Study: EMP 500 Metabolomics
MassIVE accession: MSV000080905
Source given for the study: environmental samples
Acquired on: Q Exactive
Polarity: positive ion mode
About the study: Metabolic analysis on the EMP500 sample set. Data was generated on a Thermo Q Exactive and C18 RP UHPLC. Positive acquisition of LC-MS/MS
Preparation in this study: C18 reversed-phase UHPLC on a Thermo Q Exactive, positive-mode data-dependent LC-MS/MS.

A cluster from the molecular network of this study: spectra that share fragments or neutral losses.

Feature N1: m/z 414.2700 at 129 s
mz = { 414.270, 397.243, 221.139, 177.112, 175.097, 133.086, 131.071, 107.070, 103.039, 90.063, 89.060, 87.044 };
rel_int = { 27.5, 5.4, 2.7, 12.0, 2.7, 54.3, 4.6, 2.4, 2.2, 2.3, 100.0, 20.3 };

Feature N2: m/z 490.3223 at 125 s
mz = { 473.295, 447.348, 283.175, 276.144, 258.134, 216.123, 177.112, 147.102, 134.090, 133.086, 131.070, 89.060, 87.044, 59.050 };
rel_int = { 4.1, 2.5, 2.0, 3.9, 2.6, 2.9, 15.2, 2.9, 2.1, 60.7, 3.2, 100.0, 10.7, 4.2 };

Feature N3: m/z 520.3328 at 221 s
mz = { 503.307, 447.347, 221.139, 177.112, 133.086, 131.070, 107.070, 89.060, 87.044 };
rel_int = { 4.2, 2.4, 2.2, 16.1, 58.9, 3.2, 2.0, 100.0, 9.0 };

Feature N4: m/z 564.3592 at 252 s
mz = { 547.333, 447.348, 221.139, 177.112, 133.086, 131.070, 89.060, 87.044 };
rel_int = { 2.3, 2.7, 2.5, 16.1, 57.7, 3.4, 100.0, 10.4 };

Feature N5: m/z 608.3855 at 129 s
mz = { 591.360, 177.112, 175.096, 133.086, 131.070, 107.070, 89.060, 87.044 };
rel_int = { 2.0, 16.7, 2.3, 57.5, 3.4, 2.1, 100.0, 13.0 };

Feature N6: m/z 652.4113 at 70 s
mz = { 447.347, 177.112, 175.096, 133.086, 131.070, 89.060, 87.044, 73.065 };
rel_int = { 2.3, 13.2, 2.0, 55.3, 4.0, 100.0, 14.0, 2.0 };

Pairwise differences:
N5 vs N4: delta m/z 44.026, +C2H4O
N5 vs N3: delta m/z 88.053, +C4H8O2
N6 vs N5: delta m/z 44.026, +C2H4O
N5 vs N1: delta m/z 194.115, +C8H18O5
N4 vs N2: delta m/z 74.037, +C3H6O2

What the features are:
N5: [M+NH4]+ of C26H54O14. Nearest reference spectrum HO-PEG13-OH, OCCOCCOCCOCCOCCOCCOCCOCCOCCOCCOCCOCCOCCO; the fit is partial, so an isomer is as likely.
N4: Putatively dodecaethylene glycol (C24H50O13, [M+NH4]+): OCCOCCOCCOCCOCCOCCOCCOCCOCCOCCOCCOCCO. Class: Organic oxygen compounds > Organooxygen compounds.
N3: undecaethylene glycol, C22H46O12, [M+NH4]+, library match (level 2). SMILES OCCOCCOCCOCCOCCOCCOCCOCCOCCOCCOCCO. Class: Organic oxygen compounds / Organooxygen compounds.
N6: Peaks explained: 131.070 C6H11O3+, 89.060 C4H9O2+, 87.044 C4H7O2+. Level 3: C28H58O15 | [M+NH4]+ | HO-PEG14-OH or isomer | OCCOCCOCCOCCOCCOCCOCCOCCOCCOCCOCCOCCOCCOCCO
N1: Ion formula C18H40NO9+; adduct and structure open. Class: Organooxygen compounds.
N2: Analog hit: undecaethylene glycol | OCCOCCOCCOCCOCCOCCOCCOCCOCCOCCOCCO | [M+NH4]+ | delta -30.0106 | -CH2O. So [M+NH4]+ of C21H44O11. The scaffold is a hypothesis.
